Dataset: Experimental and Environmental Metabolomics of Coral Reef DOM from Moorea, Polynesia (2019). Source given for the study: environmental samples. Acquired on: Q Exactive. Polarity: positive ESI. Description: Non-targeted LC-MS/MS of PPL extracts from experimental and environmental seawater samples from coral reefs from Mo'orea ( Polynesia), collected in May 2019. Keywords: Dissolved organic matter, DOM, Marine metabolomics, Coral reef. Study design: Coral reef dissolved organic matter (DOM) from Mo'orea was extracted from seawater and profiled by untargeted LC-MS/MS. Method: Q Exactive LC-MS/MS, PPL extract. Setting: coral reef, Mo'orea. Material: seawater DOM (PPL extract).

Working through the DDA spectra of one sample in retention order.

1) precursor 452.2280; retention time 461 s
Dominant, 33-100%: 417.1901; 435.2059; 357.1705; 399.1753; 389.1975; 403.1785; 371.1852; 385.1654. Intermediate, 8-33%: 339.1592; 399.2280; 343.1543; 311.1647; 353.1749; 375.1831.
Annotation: Fragments: 417.1901 C23H29O7+, 357.1705 C21H25O5+. Ion C23H34NO8+, likely [M+NH4]+ of C23H30O8; structure open.

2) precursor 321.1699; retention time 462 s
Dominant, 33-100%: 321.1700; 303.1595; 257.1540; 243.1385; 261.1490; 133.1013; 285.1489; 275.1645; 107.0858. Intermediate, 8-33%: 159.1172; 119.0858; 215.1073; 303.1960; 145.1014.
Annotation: The ion is C18H25O5+.

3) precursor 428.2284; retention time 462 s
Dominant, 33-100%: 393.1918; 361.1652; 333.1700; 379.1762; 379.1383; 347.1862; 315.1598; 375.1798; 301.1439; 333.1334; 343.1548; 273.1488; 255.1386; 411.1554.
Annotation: Assigned ions: 393.1918 C21H29O7+, 379.1762 C20H27O7+, 361.1652 C20H25O6+, 333.1700 C19H25O5+. Ion C21H34NO8+, likely [M+NH4]+ of C21H30O8; structure open.

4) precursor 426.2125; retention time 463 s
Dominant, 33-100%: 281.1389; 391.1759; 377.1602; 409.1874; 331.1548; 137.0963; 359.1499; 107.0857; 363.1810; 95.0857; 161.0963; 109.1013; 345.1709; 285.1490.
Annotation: Fragment formulas: 391.1759 C21H27O7+, 281.1389 C15H21O5+. Ion C21H32NO8+, likely [M+NH4]+ of C21H28O8; structure open.

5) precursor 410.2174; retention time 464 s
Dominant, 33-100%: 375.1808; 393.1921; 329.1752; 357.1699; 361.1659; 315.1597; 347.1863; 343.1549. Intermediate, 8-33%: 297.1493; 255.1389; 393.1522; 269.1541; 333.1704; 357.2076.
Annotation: Assigned ions: 393.1921 C21H29O7+, 375.1808 C21H27O6+. Ion C21H32NO7+, likely [M+NH4]+ of C21H28O7; structure open.

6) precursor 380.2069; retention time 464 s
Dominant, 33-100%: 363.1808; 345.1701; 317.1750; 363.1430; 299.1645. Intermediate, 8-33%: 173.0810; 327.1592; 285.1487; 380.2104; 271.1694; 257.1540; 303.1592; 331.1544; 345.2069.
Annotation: Fragments: 363.1808 C20H27O6+, 345.1701 C20H25O5+, 327.1592 C20H23O4+, 317.1750 C19H25O4+, 299.1645 C19H23O3+, 173.0810 C8H13O4+. Ion C20H30NO6+, likely [M+NH4]+ of C20H26O6; structure open.

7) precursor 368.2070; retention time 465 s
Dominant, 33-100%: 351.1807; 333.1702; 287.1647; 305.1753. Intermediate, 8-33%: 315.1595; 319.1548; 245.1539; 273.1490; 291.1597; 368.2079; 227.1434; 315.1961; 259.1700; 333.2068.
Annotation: Ion C19H30NO6+, likely [M+NH4]+ of C19H26O6; structure open.

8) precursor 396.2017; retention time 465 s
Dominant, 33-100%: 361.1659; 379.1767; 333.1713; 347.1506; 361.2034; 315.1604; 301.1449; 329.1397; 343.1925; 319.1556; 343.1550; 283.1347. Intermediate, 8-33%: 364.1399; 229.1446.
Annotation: Fragment formulas: 379.1767 C20H27O7+, 361.1659 C20H25O6+, 347.1506 C19H23O6+, 333.1713 C19H25O5+, 315.1604 C19H23O4+, 301.1449 C18H21O4+. Ion C20H30NO7+, likely [M+NH4]+ of C20H26O7; structure open.

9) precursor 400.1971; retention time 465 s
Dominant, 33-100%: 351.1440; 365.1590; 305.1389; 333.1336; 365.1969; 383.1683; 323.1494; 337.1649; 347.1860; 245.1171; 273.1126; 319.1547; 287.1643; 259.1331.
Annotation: Main product ions: 365.1590 C19H25O7+, 351.1440 C18H23O7+. The ion is C19H30NO8+.

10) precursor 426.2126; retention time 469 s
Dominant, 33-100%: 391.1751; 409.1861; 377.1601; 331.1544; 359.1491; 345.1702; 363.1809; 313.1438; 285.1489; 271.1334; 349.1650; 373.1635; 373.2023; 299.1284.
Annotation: Ion C21H32NO8+, likely [M+NH4]+ of C21H28O8; structure open.

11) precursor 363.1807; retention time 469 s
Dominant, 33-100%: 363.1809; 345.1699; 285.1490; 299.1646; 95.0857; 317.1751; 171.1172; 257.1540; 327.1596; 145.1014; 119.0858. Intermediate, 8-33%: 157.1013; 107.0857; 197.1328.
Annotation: Fragments: 345.1699 C20H25O5+, 299.1646 C19H23O3+, 285.1490 C18H21O3+, 95.0857 C7H11+. The ion is C20H27O6+.

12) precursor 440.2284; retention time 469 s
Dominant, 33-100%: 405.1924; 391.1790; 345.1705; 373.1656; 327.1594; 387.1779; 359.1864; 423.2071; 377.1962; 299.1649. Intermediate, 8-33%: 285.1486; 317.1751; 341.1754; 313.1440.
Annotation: Fragments: 405.1924 C22H29O7+, 377.1962 C21H29O6+, 373.1656 C21H25O6+, 359.1864 C21H27O5+, 345.1705 C20H25O5+, 327.1594 C20H23O4+. Ion C22H34NO8+, likely [M+NH4]+ of C22H30O8; structure open.

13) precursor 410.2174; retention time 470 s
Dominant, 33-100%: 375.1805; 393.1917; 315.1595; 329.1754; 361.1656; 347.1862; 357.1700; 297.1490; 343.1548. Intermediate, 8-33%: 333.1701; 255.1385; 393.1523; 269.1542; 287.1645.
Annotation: Fragment formulas: 393.1917 C21H29O7+, 375.1805 C21H27O6+, 361.1656 C20H25O6+, 347.1862 C20H27O5+, 329.1754 C20H25O4+, 315.1595 C19H23O4+. Ion C21H32NO7+, likely [M+NH4]+ of C21H28O7; structure open.

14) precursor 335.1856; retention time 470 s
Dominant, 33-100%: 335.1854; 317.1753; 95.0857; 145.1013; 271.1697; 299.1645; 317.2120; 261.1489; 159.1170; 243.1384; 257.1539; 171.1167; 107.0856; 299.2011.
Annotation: Fragments: 317.1753 C19H25O4+, 299.1645 C19H23O3+, 271.1697 C18H23O2+, 261.1489 C16H21O3+, 145.1013 C11H13+, 95.0857 C7H11+. The ion is C19H27O5+.

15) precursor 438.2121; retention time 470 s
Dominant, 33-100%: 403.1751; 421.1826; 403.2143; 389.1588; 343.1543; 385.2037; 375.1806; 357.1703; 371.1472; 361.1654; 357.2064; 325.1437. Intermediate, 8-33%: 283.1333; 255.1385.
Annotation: Peaks explained: 403.1751 C22H27O7+, 389.1588 C21H25O7+, 343.1543 C20H23O5+. Ion C22H32NO8+, likely [M+NH4]+ of C22H28O8; structure open. Likely class: Prenol lipids.

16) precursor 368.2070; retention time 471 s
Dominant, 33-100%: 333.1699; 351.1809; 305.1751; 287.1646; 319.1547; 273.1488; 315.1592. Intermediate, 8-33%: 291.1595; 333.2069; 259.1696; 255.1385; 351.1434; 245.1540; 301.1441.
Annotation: Fragment formulas: 351.1809 C19H27O6+, 333.1699 C19H25O5+, 305.1751 C18H25O4+. Ion C19H30NO6+, likely [M+NH4]+ of C19H26O6; structure open.

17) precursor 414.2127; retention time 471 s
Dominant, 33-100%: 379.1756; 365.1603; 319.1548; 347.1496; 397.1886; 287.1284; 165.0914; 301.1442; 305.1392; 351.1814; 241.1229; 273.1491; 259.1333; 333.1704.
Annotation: Peaks explained: 379.1756 C20H27O7+, 365.1603 C19H25O7+, 347.1496 C19H23O6+, 319.1548 C18H23O5+, 287.1284 C17H19O4+, 165.0914 C10H13O2+. Ion C20H32NO8+, likely [M+NH4]+ of C20H28O8; structure open.

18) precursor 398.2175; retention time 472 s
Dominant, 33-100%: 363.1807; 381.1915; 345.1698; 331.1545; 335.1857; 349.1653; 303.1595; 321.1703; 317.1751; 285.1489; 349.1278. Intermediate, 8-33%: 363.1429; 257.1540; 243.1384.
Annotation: Fragment formulas: 381.1915 C20H29O7+, 363.1807 C20H27O6+, 345.1698 C20H25O5+, 331.1545 C19H23O5+. Ion C20H32NO7+, likely [M+NH4]+ of C20H28O7; structure open.

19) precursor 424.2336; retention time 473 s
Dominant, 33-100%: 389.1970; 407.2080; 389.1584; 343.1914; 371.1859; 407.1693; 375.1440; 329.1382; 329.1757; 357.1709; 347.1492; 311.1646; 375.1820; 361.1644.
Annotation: Main product ions: 407.2080 C22H31O7+, 389.1970 C22H29O6+, 371.1859 C22H27O5+, 343.1914 C21H27O4+. Ion C22H34NO7+, likely [M+NH4]+ of C22H30O7; structure open.

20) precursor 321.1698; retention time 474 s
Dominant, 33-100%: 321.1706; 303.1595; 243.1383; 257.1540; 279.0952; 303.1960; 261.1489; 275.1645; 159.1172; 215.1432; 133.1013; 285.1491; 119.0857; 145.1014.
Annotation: Peaks explained: 303.1595 C18H23O4+, 243.1383 C16H19O2+. The ion is C18H25O5+.

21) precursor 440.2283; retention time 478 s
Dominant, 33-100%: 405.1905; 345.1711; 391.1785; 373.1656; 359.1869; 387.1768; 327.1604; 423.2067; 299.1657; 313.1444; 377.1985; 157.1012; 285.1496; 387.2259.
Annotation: Fragment formulas: 405.1905 C22H29O7+, 373.1656 C21H25O6+, 359.1869 C21H27O5+, 345.1711 C20H25O5+, 327.1604 C20H23O4+, 313.1444 C19H21O4+. The ion is C22H34NO8+.

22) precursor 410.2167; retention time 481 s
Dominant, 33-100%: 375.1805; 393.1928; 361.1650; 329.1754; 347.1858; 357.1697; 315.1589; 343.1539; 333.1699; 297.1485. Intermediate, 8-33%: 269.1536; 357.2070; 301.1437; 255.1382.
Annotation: Main product ions: 375.1805 C21H27O6+, 361.1650 C20H25O6+, 329.1754 C20H25O4+. Ion C21H32NO7+, likely [M+NH4]+ of C21H28O7; structure open.

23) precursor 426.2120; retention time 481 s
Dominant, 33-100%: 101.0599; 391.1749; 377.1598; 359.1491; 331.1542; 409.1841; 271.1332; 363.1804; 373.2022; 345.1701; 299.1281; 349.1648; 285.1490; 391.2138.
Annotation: Peaks explained: 391.1749 C21H27O7+, 377.1598 C20H25O7+, 359.1491 C20H23O6+, 101.0599 C5H9O2+. Ion C21H32NO8+, likely [M+NH4]+ of C21H28O8; structure open.

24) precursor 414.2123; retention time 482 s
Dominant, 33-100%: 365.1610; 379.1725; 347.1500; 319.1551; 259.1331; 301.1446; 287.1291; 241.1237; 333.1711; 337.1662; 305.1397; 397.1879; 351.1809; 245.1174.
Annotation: Fragments: 365.1610 C19H25O7+, 347.1500 C19H23O6+. The ion is C20H32NO8+.

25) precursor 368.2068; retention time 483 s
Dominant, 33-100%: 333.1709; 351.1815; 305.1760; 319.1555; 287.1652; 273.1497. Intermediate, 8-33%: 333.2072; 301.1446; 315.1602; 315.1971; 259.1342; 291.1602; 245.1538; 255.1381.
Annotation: Fragments: 351.1815 C19H27O6+, 333.1709 C19H25O5+, 319.1555 C18H23O5+, 305.1760 C18H25O4+. Ion C19H30NO6+, likely [M+NH4]+ of C19H26O6; structure open.

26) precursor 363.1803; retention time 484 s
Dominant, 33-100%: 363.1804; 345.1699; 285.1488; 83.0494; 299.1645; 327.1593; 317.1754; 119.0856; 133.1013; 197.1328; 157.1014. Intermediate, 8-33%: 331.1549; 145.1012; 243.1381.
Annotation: Peaks explained: 345.1699 C20H25O5+, 299.1645 C19H23O3+, 285.1488 C18H21O3+, 83.0494 C5H7O+. The ion is C20H27O6+.

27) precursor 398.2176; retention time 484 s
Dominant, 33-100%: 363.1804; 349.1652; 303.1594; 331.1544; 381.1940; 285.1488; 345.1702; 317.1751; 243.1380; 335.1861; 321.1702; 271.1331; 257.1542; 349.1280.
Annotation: Ion C20H32NO7+, likely [M+NH4]+ of C20H28O7; structure open.

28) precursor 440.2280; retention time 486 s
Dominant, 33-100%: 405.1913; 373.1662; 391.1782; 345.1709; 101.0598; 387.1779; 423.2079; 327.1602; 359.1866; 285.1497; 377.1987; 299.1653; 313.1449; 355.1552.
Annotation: The ion is C22H34NO8+.

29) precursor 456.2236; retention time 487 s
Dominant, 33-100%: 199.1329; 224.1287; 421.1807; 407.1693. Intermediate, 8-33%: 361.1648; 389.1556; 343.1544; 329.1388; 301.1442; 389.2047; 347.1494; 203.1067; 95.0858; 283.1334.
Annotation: Assigned ions: 407.1693 C21H27O8+, 361.1648 C20H25O6+, 343.1544 C20H23O5+, 329.1388 C19H21O5+, 224.1287 C12H18NO3+, 199.1329 C11H19O3+. The ion is C22H34NO9+.

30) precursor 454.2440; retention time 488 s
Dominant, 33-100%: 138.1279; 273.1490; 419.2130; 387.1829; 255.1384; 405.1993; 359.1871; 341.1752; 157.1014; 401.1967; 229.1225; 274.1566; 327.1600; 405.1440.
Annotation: Fragments: 341.1752 C21H25O4+, 273.1490 C17H21O3+. The ion is C23H36NO8+.

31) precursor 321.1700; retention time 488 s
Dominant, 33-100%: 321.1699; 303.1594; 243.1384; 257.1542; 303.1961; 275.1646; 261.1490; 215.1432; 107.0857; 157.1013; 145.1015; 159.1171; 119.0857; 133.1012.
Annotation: Fragment formulas: 303.1594 C18H23O4+, 257.1542 C17H21O2+, 243.1384 C16H19O2+. The ion is C18H25O5+.

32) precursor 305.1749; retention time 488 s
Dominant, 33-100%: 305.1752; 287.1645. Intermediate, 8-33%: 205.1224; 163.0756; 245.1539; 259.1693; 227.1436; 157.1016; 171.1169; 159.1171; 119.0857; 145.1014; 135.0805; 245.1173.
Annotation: Peaks explained: 287.1645 C18H23O3+, 259.1693 C17H23O2+, 245.1539 C16H21O2+, 227.1436 C16H19O+, 205.1224 C13H17O2+, 163.0756 C10H11O2+. The ion is C18H25O4+.

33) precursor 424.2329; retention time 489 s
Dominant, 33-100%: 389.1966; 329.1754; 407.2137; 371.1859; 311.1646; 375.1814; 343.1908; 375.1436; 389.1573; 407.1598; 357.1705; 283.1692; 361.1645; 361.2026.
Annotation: Main product ions: 389.1966 C22H29O6+, 371.1859 C22H27O5+, 329.1754 C20H25O4+. Ion C22H34NO7+, likely [M+NH4]+ of C22H30O7; structure open.
